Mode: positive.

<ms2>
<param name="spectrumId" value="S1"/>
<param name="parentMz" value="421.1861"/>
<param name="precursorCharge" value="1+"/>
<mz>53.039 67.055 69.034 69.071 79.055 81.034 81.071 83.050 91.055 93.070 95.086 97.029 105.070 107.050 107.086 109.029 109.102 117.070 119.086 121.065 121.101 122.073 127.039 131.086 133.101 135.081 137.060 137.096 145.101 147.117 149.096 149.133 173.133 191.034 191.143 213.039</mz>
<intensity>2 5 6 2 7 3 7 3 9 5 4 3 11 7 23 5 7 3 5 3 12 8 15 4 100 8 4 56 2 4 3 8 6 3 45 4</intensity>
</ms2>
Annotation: Ion formula C22H29O8+; adduct and structure open. Estimated probability 0.93. CE 27.5.
Annotated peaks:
  191.143 C13H19O+
  173.133 C13H17+
  149.133 C11H17+
  137.096 C9H13O+
  137.060 C8H9O2+
  135.081 C9H11O+
  133.101 C10H13+
  127.039 C6H7O3+
  121.101 C9H13+
  119.086 C9H11+
  109.102 C8H13+
  109.029 C6H5O2+
  107.086 C8H11+
  107.050 C7H7O+
  105.070 C8H9+
  93.070 C7H9+
  91.055 C7H7+
  81.071 C6H9+
  79.055 C6H7+
  69.034 C4H5O+
  67.055 C5H7+

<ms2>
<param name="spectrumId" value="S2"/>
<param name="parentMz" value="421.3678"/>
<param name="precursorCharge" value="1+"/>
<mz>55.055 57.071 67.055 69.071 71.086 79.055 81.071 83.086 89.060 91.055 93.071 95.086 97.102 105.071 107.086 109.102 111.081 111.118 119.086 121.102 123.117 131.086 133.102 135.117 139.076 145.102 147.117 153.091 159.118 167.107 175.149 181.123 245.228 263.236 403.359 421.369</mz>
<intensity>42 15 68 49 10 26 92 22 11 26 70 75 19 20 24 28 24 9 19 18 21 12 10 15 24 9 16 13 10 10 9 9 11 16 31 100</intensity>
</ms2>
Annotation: Ion formula C27H49O3+; adduct and structure open. Estimated probability 0.99. CE 27.5.
Annotated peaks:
  421.369 C27H49O3+ precursor
  403.359 C27H47O2+ (H2O lost)
  245.228 C18H29+
  181.123 C11H17O2+
  175.149 C13H19+
  167.107 C10H15O2+
  159.118 C12H15+
  153.091 C9H13O2+
  147.117 C11H15+
  145.102 C11H13+
  139.076 C8H11O2+
  135.117 C10H15+
  133.102 C10H13+
  131.086 C10H11+
  123.117 C9H15+
  121.102 C9H13+
  119.086 C9H11+
  111.118 C8H15+
  111.081 C7H11O+
  109.102 C8H13+
  107.086 C8H11+
  105.071 C8H9+
  97.102 C7H13+
  95.086 C7H11+
  93.071 C7H9+
  91.055 C7H7+
  83.086 C6H11+
  81.071 C6H9+
  79.055 C6H7+
  71.086 C5H11+
  69.071 C5H9+
  67.055 C5H7+
  57.071 C4H9+
  55.055 C4H7+

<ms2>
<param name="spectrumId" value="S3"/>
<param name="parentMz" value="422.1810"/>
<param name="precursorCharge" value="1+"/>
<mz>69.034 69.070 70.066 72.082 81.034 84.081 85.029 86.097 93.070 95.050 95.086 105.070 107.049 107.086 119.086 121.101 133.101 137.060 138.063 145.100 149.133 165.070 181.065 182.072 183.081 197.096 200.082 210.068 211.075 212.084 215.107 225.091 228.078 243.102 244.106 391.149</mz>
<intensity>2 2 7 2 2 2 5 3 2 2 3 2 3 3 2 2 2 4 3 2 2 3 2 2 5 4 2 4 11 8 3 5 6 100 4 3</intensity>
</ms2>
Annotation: C21H28NO8+; most likely C21H24O8 as [M+NH4]+. No structure assigned. Estimated probability 0.95. CE 27.5.
Annotated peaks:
  243.102 C15H15O3+
  225.091 C15H13O2+
  211.075 C14H11O2+
  197.096 C14H13O+
  183.081 C13H11O+
  137.060 C8H9O2+
  85.029 C4H5O2+

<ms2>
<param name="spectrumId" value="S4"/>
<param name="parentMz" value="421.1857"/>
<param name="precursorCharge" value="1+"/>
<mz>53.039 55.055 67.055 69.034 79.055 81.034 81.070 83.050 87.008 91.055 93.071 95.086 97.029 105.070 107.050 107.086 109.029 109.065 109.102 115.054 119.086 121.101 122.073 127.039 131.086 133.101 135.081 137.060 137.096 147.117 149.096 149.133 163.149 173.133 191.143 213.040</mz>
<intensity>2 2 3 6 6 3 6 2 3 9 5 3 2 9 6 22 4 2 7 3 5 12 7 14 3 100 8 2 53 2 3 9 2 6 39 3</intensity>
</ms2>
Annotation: Ion formula C22H29O8+; adduct and structure open. Estimated probability 0.93. CE 27.5.
Annotated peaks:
  191.143 C13H19O+
  173.133 C13H17+
  149.133 C11H17+
  137.096 C9H13O+
  135.081 C9H11O+
  133.101 C10H13+
  127.039 C6H7O3+
  121.101 C9H13+
  119.086 C9H11+
  109.102 C8H13+
  109.029 C6H5O2+
  107.086 C8H11+
  107.050 C7H7O+
  105.070 C8H9+
  93.071 C7H9+
  91.055 C7H7+
  81.070 C6H9+
  79.055 C6H7+
  69.034 C4H5O+

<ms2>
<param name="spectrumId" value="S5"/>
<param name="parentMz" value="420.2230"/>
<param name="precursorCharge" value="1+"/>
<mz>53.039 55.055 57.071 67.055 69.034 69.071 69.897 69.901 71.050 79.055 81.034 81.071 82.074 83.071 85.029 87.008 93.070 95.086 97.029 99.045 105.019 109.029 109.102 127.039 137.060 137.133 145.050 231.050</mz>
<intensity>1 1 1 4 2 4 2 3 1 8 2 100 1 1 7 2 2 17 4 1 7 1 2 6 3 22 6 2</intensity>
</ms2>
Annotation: C19H34NO9+; most likely C19H30O9 as [M+NH4]+. No structure assigned. Estimated probability 0.97. CE 27.5.
Annotated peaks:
  145.050 C6H9O4+
  137.133 C10H17+
  127.039 C6H7O3+
  105.019 C3H5O4+
  97.029 C5H5O2+
  95.086 C7H11+
  85.029 C4H5O2+
  81.071 C6H9+
  79.055 C6H7+
Ranked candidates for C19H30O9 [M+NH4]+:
  C=CC(C)(CCC=C(C)C)OC1OC(COC(=O)CC(=O)O)C(O)C(O)C1O 0.44
  CC(C)=CCCC(C)=CCOC1OC(COC(=O)CC(=O)O)C(O)C(O)C1O 0.33
  something else 0.23

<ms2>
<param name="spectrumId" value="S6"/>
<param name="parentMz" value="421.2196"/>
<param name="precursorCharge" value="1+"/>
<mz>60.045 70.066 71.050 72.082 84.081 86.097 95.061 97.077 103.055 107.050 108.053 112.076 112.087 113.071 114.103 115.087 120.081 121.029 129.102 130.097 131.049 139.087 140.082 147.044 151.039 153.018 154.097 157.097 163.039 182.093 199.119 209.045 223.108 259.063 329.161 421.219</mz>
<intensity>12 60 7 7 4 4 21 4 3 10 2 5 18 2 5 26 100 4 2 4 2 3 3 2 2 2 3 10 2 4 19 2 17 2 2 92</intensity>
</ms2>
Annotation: C19H29N6O5+; most likely C19H28N6O5 as [M+H]+. No structure assigned. Likely class: Polypeptides. Estimated probability 0.99. CE 27.5.
Annotated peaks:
  421.219 C19H29N6O5+ precursor
  223.108 C11H15N2O3+
  199.119 C8H15N4O2+
  157.097 C7H13N2O2+
  121.029 C7H5O2+
  120.081 C8H10N+
  115.087 C5H11N2O+
  114.103 C5H12N3+
  112.087 C5H10N3+
  112.076 C6H10NO+
  107.050 C7H7O+
  95.061 C5H7N2+
  72.082 C4H10N+
  71.050 C4H7O+
  70.066 C4H8N+
  60.045 C2H6NO+
Ranked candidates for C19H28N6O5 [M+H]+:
  CC(=O)NC(CCCN=C(N)N)C(=O)NC(Cc1ccccc1)C(=O)NCC(=O)O (in silico) 0.16
  something else 0.84

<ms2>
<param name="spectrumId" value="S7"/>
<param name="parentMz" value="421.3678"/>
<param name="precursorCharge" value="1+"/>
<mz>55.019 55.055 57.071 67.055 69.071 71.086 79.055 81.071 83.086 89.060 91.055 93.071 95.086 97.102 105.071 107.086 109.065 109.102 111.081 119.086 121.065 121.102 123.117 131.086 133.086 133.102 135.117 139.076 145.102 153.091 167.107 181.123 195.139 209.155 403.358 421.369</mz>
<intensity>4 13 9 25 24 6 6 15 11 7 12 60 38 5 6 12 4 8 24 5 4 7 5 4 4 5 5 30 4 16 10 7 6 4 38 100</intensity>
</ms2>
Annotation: Level 3: related to the [M+H]+ ion of Cholestan-3-One, CC(C)CCCC(C)C1CCC2C3CCC4CC(=O)CCC4(C)C3CCC12C, with +H2O2 (+34.0055 Da). 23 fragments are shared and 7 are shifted. Likely C27H48O3, observed as [M+H]+. The link is tentative. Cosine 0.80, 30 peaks. CE 27.5.
Annotated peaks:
  421.369 C27H49O3+ precursor
  195.139 C12H19O2+
  181.123 C11H17O2+
  167.107 C10H15O2+
  153.091 C9H13O2+
  145.102 C11H13+
  139.076 C8H11O2+
  135.117 C10H15+
  133.102 C10H13+
  131.086 C10H11+
  123.117 C9H15+
  121.102 C9H13+
  119.086 C9H11+
  109.102 C8H13+
  109.065 C7H9O+
  107.086 C8H11+
  105.071 C8H9+
  97.102 C7H13+
  95.086 C7H11+
  93.071 C7H9+
  91.055 C7H7+
  83.086 C6H11+
  81.071 C6H9+
  79.055 C6H7+
  71.086 C5H11+
  69.071 C5H9+
  67.055 C5H7+
  57.071 C4H9+
  55.055 C4H7+

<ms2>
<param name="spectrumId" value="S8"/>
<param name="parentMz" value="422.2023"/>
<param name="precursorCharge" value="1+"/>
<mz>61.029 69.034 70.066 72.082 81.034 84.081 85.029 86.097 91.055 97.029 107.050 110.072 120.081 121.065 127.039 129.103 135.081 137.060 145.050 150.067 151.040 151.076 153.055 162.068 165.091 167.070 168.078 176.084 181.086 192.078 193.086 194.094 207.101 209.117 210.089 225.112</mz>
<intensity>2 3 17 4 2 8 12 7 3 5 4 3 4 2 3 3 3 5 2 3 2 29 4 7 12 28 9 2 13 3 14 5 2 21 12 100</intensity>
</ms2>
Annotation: C18H32NO10+; most likely C18H28O10 as [M+NH4]+. No structure assigned. Likely class: Organooxygen compounds. Estimated probability 0.98. CE 27.5.
Annotated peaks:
  225.112 C12H17O4+
  210.089 C11H14O4+•
  209.117 C12H17O3+
  193.086 C11H13O3+
  181.086 C10H13O3+
  167.070 C9H11O3+
  165.091 C10H13O2+
  151.076 C9H11O2+
  137.060 C8H9O2+
  97.029 C5H5O2+
  85.029 C4H5O2+
Ranked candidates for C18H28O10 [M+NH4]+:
  COc1cc(C(O)C(C)OC2OC(CO)C(O)C(O)C2O)cc(OC)c1OC 0.09
  COc1cc(OC)c(C(O)C(C)OC2OC(CO)C(O)C(O)C2O)cc1OC (in silico) 0.08
  something else 0.83

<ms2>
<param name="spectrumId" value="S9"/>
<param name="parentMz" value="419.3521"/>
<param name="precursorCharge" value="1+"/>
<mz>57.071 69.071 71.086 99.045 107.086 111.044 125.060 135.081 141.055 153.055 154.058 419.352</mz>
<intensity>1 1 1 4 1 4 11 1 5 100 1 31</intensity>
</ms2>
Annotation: C27H47O3+; most likely C27H46O3 as [M+H]+. No structure assigned. Estimated probability 0.90. CE 27.5.
Annotated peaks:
  419.352 C27H47O3+ precursor
  153.055 C8H9O3+
  141.055 C7H9O3+
  125.060 C7H9O2+
Ranked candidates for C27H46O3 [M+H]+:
  CCCCCCCCCCCCCCCCCCCCC1=CC(=O)C=C(OC)C1=O (in silico) 0.08
  COc1c(O)cc(O)cc1CCC(C)CCCC(C)CCCC(C)CCC=C(C)C 0.04
  something else 0.88

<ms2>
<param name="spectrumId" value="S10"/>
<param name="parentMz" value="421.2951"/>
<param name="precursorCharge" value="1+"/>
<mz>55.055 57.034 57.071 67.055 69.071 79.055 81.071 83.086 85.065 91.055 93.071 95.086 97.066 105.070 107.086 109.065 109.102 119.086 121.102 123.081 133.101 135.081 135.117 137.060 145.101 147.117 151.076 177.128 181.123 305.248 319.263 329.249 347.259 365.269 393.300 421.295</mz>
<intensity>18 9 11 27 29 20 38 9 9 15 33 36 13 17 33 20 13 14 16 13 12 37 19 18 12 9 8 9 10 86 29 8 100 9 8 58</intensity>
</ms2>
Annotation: Ion formula C25H41O5+; adduct and structure open. Estimated probability 0.98. CE 27.5.
Annotated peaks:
  421.295 C25H41O5+ precursor
  393.300 C24H41O4+ (CO lost)
  365.269 C22H37O4+ (C3H4O lost)
  347.259 C22H35O3+ (C3H6O2 lost)
  329.249 C22H33O2+ (C3H8O3 lost)
  319.263 C21H35O2+
  305.248 C20H33O2+
  181.123 C11H17O2+
  177.128 C12H17O+
  151.076 C9H11O2+
  147.117 C11H15+
  145.101 C11H13+
  137.060 C8H9O2+
  135.117 C10H15+
  135.081 C9H11O+
  133.101 C10H13+
  123.081 C8H11O+
  121.102 C9H13+
  119.086 C9H11+
  109.102 C8H13+
  109.065 C7H9O+
  107.086 C8H11+
  105.070 C8H9+
  97.066 C6H9O+
  95.086 C7H11+
  93.071 C7H9+
  91.055 C7H7+
  85.065 C5H9O+
  83.086 C6H11+
  81.071 C6H9+
  79.055 C6H7+
  69.071 C5H9+
  67.055 C5H7+
  57.071 C4H9+
  57.034 C3H5O+
  55.055 C4H7+

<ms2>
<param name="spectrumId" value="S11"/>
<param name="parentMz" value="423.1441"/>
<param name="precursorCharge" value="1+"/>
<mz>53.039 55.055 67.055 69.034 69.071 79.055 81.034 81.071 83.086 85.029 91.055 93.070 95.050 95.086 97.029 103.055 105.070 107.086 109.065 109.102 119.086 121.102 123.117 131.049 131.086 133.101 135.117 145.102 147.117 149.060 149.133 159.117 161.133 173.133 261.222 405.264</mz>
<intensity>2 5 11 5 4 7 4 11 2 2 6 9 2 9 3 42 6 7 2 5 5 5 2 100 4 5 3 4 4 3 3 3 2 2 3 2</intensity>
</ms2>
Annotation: Ion formula C24H23O7+; adduct and structure open. Estimated probability 0.93. CE 27.5.
Annotated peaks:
  133.101 C10H13+
  131.049 C9H7O+
  121.102 C9H13+
  119.086 C9H11+
  109.102 C8H13+
  107.086 C8H11+
  105.070 C8H9+
  103.055 C8H7+
  95.086 C7H11+
  93.070 C7H9+
  91.055 C7H7+
  81.071 C6H9+
  81.034 C5H5O+
  79.055 C6H7+
  69.071 C5H9+
  69.034 C4H5O+
  67.055 C5H7+
  55.055 C4H7+

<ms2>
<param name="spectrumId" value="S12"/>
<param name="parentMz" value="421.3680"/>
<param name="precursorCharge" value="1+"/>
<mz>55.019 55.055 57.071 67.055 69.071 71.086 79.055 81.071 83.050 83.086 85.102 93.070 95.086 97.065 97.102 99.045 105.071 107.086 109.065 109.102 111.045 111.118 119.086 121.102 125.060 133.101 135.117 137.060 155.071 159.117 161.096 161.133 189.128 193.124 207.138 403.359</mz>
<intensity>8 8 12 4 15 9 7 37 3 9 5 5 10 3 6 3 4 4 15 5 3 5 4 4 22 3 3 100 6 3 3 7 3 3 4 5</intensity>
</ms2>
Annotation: Ion formula C27H49O3+; adduct and structure open. Likely class: Prenol lipids. Estimated probability 1.00. CE 27.5.
Annotated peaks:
  403.359 C27H47O2+ (H2O lost)
  161.133 C12H17+
  155.071 C8H11O3+
  137.060 C8H9O2+
  125.060 C7H9O2+
  119.086 C9H11+
  111.118 C8H15+
  109.102 C8H13+
  109.065 C7H9O+
  97.102 C7H13+
  95.086 C7H11+
  93.070 C7H9+
  85.102 C6H13+
  83.086 C6H11+
  81.071 C6H9+
  79.055 C6H7+
  71.086 C5H11+
  69.071 C5H9+
  57.071 C4H9+
  55.055 C4H7+
  55.019 C3H3O+

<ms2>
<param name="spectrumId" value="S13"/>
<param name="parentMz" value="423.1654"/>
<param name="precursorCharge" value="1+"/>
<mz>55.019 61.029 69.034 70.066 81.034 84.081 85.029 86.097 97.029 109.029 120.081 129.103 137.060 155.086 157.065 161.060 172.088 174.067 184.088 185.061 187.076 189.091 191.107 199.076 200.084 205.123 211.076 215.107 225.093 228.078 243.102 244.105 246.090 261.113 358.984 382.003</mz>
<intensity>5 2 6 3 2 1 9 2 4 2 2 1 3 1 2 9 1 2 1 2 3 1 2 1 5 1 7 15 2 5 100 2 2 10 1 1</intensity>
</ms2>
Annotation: C21H27O9+; most likely C21H26O9 as [M+H]+. No structure assigned. Estimated probability 0.92. CE 27.5.
Annotated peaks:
  261.113 C15H17O4+
  243.102 C15H15O3+
  215.107 C14H15O2+
  211.076 C14H11O2+
  161.060 C10H9O2+
  97.029 C5H5O2+
  85.029 C4H5O2+
  69.034 C4H5O+
  55.019 C3H3O+

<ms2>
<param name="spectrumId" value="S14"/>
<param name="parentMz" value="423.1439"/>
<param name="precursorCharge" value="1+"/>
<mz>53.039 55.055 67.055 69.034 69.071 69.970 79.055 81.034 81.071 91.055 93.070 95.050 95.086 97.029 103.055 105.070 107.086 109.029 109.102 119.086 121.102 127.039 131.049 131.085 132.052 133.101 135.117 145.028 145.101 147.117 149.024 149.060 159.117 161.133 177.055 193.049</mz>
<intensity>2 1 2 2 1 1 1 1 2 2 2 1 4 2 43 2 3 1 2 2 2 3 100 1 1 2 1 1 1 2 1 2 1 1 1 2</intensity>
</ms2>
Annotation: Ion formula C24H23O7+; adduct and structure open. Estimated probability 0.93. CE 27.5.
Annotated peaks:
  131.049 C9H7O+
  103.055 C8H7+

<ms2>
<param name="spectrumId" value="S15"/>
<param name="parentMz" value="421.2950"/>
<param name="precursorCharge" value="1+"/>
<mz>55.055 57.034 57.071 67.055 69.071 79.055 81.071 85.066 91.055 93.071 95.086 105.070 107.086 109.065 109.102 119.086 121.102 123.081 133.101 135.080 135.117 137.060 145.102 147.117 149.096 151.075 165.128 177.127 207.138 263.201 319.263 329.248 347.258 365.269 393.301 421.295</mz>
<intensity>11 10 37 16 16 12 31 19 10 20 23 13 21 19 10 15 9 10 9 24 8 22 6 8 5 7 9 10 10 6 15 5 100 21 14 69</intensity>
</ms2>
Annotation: Ion formula C25H41O5+; adduct and structure open. Estimated probability 0.98. CE 27.5.
Annotated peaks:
  421.295 C25H41O5+ precursor
  393.301 C24H41O4+ (CO lost)
  365.269 C22H37O4+ (C3H4O lost)
  347.258 C22H35O3+ (C3H6O2 lost)
  329.248 C22H33O2+ (C3H8O3 lost)
  319.263 C21H35O2+
  263.201 C17H27O2+
  207.138 C13H19O2+
  177.127 C12H17O+
  165.128 C11H17O+
  151.075 C9H11O2+
  149.096 C10H13O+
  147.117 C11H15+
  145.102 C11H13+
  137.060 C8H9O2+
  135.117 C10H15+
  135.080 C9H11O+
  133.101 C10H13+
  123.081 C8H11O+
  121.102 C9H13+
  119.086 C9H11+
  109.102 C8H13+
  109.065 C7H9O+
  107.086 C8H11+
  105.070 C8H9+
  95.086 C7H11+
  93.071 C7H9+
  91.055 C7H7+
  85.066 C5H9O+
  81.071 C6H9+
  79.055 C6H7+
  69.071 C5H9+
  67.055 C5H7+
  57.071 C4H9+
  57.034 C3H5O+
  55.055 C4H7+

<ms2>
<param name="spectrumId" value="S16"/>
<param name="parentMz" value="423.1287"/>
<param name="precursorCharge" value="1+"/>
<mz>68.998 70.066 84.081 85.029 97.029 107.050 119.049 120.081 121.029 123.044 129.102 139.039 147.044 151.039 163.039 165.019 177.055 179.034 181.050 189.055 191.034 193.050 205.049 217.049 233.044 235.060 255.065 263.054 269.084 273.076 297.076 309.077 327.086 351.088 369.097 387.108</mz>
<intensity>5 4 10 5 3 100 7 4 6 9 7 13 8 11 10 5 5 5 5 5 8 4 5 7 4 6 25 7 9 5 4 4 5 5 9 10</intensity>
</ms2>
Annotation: C20H23O10+; most likely C20H22O10 as [M+H]+. No structure assigned. Estimated probability 0.96. CE 27.5.
Annotated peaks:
  387.108 C20H19O8+ (2 H2O lost)
  369.097 C20H17O7+ (3 H2O lost)
  351.088 C20H15O6+ (H8O4 lost)
  309.077 C18H13O5+
  273.076 C15H13O5+
  255.065 C15H11O4+
  205.049 C11H9O4+
  191.034 C10H7O4+
  189.055 C11H9O3+
  181.050 C9H9O4+
  179.034 C9H7O4+
  177.055 C10H9O3+
  165.019 C8H5O4+
  163.039 C9H7O3+
  151.039 C8H7O3+
  147.044 C9H7O2+
  139.039 C7H7O3+
  123.044 C7H7O2+
  121.029 C7H5O2+
  119.049 C8H7O+
  107.050 C7H7O+
  85.029 C4H5O2+
  68.998 C3HO2+

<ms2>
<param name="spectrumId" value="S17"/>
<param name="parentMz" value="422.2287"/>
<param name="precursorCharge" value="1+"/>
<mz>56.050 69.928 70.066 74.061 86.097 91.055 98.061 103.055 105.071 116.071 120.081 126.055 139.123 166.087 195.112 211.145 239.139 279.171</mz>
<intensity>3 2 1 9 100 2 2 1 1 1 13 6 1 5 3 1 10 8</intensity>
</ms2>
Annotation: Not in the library, but it fragments like 2-[(2R)-2-[(2R)-2-formamido-4-(methylsulfanyl)butanamido]-4-methylpentanamido]-3-phenylpropanoic acid (CSCCC(NC=O)C(=O)NC(CC(C)C)C(=O)NC(Cc1ccccc1)C(=O)O) offset by -15.9772 = +O -S. 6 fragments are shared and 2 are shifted. That gives C21H31N3O6 ([M+H]+). The formula is firmer than the structure. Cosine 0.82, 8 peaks. CE 27.5.
Annotated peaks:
  279.171 C15H23N2O3+
  239.139 C12H19N2O3+
  211.145 C11H19N2O2+
  166.087 C9H12NO2+
  120.081 C8H10N+
  103.055 C8H7+
  86.097 C5H12N+
  56.050 C3H6N+

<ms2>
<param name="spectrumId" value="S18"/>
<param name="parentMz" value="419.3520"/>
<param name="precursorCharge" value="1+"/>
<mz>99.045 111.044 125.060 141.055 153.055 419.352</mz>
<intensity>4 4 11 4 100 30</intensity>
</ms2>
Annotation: C27H47O3+; most likely C27H46O3 as [M+H]+. No structure assigned. Estimated probability 0.90. CE 27.5.
Annotated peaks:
  419.352 C27H47O3+ precursor
  153.055 C8H9O3+
  141.055 C7H9O3+
  125.060 C7H9O2+
  111.044 C6H7O2+
  99.045 C5H7O2+
Ranked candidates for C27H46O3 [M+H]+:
  CCCCCCCCCCCCCCCCCCCCC1=CC(=O)C=C(OC)C1=O (in silico) 0.08
  COc1c(O)cc(O)cc1CCC(C)CCCC(C)CCCC(C)CCC=C(C)C 0.04
  something else 0.88

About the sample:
Organism listed for the study: Arundina graminifolia
Mass spectrometer: Q Exactive
Data set: Reference metabolome of Arundina graminifolia, several tissues, redundant spectra removed
